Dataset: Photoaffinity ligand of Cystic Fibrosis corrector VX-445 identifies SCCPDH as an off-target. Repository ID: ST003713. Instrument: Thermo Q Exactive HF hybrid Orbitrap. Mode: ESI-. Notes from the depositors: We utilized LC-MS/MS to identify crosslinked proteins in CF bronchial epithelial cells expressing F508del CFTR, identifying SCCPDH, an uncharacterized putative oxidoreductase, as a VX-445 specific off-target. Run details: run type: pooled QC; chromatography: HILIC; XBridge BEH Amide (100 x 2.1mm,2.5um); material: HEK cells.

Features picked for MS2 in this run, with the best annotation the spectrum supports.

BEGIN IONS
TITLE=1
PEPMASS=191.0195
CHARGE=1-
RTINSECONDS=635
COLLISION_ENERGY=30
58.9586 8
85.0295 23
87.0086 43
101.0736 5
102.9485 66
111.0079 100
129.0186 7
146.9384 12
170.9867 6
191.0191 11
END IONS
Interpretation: C6H8O7, seen as [M-H]-. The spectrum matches Citric acid, O=C(O)CC(O)(CC(=O)O)C(=O)O (MSI level 2).

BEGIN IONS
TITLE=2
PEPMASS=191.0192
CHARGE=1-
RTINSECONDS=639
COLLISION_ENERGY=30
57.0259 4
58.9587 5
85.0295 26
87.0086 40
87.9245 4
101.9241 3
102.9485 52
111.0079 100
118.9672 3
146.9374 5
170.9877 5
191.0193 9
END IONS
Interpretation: [M-H]-, C6H8O7, O=C(O)CC(O)(CC(=O)O)C(=O)O, Citric acid [level 2] Stereochemistry is not determined.

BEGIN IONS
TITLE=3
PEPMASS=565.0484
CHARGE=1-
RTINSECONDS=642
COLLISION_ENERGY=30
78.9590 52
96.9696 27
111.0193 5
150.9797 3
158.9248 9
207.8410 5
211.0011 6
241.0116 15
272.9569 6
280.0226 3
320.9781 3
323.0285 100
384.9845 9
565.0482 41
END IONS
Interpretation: Neutral formula C15H24N2O17P2 ([M-H]-); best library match Uridine diphosphate glucose, SMILES P(=O)(O)(OCC1OC(n2ccc(=O)[nH]c2=O)C(O)C1O)OP(=O)(O)OC1OC(CO)C(O)C(O)C1O. Stereochemistry is not determined.

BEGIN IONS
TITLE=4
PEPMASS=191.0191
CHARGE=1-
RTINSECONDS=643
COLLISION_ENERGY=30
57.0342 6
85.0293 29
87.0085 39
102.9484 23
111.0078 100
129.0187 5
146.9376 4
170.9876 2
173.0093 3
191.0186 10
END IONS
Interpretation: Neutral formula C6H8O7 ([M-H]-); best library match Citric acid, SMILES OC(=O)CC(O)(CC(=O)O)C(=O)O.

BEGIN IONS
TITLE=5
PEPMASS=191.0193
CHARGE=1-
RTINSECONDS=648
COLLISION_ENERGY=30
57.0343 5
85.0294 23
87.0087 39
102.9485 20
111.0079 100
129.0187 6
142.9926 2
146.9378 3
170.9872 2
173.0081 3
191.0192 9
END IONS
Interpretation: [M-H]-, C6H8O7, OC(=O)CC(O)(CC(=O)O)C(=O)O, Citric acid [level 2]

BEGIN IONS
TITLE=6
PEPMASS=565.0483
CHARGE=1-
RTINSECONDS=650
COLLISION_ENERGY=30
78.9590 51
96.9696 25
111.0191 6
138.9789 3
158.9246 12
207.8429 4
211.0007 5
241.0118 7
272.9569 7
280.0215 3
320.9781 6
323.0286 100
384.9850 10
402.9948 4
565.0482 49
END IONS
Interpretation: Putatively Uridine diphosphate glucose (C15H24N2O17P2, [M-H]-): O=c1ccn(C2OC(COP(=O)(O)OP(=O)(O)OC3OC(CO)C(O)C(O)C3O)C(O)C2O)c(=O)[nH]1 Stereochemistry is not determined.

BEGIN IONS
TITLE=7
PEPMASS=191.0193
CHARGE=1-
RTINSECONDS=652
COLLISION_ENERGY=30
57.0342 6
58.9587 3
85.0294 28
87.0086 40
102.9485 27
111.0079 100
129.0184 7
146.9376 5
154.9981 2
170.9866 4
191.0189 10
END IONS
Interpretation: [M-H]- of Citric acid (C6H8O7); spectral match. O=C(O)CC(O)(CC(=O)O)C(=O)O Regioisomers cannot be ruled out by MS2.

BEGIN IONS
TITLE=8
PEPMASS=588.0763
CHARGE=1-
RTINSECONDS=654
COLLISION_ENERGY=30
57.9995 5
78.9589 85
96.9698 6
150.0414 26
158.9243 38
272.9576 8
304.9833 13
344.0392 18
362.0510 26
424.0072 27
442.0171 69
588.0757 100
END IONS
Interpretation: [M-H]- of GDP-L-fucose (C16H25N5O15P2); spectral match. CC1OC(OP(=O)(O)OP(=O)(O)OCC2OC(n3cnc4c(=O)[nH]c(N)nc43)C(O)C2O)C(O)C(O)C1O Regioisomers cannot be ruled out by MS2.

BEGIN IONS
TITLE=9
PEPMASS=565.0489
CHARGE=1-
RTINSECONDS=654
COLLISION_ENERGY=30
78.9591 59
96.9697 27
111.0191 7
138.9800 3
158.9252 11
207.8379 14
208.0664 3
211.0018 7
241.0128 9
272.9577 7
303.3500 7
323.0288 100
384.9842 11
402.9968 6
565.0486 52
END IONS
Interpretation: Neutral formula C15H24N2O17P2 ([M-H]-); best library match Uridine diphosphate glucose, SMILES O=c1ccn(C2OC(COP(=O)(O)OP(=O)(O)OC3OC(CO)C(O)C(O)C3O)C(O)C2O)c(=O)[nH]1. Regioisomers cannot be ruled out by MS2.

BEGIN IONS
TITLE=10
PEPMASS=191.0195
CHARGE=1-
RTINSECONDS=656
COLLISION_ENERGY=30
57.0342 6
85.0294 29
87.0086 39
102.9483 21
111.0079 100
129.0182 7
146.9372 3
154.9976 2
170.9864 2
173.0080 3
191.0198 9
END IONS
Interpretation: Citric acid, C6H8O7, [M-H]-, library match (level 2). SMILES O=C(O)CC(O)(CC(=O)O)C(=O)O

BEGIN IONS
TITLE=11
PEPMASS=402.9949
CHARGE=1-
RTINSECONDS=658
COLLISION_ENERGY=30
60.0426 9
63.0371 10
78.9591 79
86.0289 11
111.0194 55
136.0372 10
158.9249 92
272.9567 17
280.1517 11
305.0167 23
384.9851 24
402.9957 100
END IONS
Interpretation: Putatively Uridine 5'-diphosphate (C9H14N2O12P2, [M-H]-): O=c1ccn(C2OC(COP(=O)(O)OP(=O)(O)O)C(O)C2O)c(=O)[nH]1

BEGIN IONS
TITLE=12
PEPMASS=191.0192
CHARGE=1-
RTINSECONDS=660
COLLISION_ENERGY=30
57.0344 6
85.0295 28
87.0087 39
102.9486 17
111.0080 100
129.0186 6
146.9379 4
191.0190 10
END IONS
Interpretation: C6H8O7, seen as [M-H]-. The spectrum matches Citric acid, O=C(O)CC(O)(CC(=O)O)C(=O)O (MSI level 2). A positional isomer or stereoisomer could give the same spectrum.

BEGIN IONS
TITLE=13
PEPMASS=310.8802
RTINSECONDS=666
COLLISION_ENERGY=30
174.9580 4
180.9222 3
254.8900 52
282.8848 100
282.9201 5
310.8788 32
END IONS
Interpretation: Not annotated.

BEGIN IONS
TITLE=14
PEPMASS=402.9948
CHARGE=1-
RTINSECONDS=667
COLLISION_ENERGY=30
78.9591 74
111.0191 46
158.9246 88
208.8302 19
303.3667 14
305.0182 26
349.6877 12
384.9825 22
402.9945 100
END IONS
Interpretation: [M-H]-, C9H14N2O12P2, O=c1ccn(C2OC(COP(=O)(O)OP(=O)(O)O)C(O)C2O)c(=O)[nH]1, Uridine 5'-diphosphate [level 2] Isomers are not excluded.

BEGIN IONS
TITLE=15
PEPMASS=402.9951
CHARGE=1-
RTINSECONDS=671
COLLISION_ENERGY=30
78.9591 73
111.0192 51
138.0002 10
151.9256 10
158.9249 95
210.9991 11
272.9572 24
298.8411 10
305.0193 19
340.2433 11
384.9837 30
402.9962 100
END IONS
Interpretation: Uridine 5'-diphosphate, C9H14N2O12P2, [M-H]-, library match (level 2). SMILES O=c1ccn(C2OC(COP(=O)(O)OP(=O)(O)O)C(O)C2O)c(=O)[nH]1

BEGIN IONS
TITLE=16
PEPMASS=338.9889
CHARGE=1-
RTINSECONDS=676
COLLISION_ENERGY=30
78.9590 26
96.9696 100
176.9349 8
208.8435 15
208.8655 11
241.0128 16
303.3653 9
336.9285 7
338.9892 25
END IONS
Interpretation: C6H13O12P2-; most likely C6H14O12P2 as [M-H]-. No structure assigned.
Possible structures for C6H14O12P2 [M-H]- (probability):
Fosfructose, O=P(O)(O)OCC1OC(O)(COP(=O)(O)O)C(O)C1O, p=0.30
1,6-di-O-phosphono-fructose, O=C(COP(=O)(O)O)C(O)C(O)C(O)COP(=O)(O)O, p=0.14
Fructose 2,6-bisphosphate, O=P(O)(O)OCC1OC(CO)(OP(=O)(O)O)C(O)C1O, p=0.13
something else, p=0.43

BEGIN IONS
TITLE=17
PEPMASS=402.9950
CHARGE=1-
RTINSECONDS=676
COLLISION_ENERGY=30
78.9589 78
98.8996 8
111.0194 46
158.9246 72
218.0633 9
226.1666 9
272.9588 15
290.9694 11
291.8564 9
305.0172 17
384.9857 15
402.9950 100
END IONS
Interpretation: Uridine 5'-diphosphate, C9H14N2O12P2, [M-H]-, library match (level 2). SMILES O=c1ccn(C2OC(COP(=O)(O)OP(=O)(O)O)C(O)C2O)c(=O)[nH]1

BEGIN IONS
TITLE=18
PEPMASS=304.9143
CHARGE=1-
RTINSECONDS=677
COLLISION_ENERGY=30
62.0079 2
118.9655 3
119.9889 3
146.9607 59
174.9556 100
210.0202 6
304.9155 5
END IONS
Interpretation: No annotation.

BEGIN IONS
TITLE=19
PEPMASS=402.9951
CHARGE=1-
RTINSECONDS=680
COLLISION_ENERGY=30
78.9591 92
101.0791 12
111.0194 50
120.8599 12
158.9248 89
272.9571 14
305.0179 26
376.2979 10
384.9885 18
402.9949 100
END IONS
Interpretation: [M-H]- of Uridine 5'-diphosphate (C9H14N2O12P2); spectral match. O=c1ccn(C2OC(COP(=O)(O)OP(=O)(O)O)C(O)C2O)c(=O)[nH]1 A positional isomer or stereoisomer could give the same spectrum.

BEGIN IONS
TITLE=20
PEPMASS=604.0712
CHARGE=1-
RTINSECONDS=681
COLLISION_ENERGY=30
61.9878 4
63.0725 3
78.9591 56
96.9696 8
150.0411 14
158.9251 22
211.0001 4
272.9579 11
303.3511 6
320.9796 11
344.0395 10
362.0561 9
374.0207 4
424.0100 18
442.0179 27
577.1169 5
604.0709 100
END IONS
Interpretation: C16H25N5O16P2, seen as [M-H]-. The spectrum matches Guanosine diphosphate mannose, N=c1nc(O)c2ncn(C3OC(COP(=O)(O)OP(=O)(O)OC4OC(CO)C(O)C(O)C4O)C(O)C3O)c2[nH]1 (MSI level 2). Regioisomers cannot be ruled out by MS2.
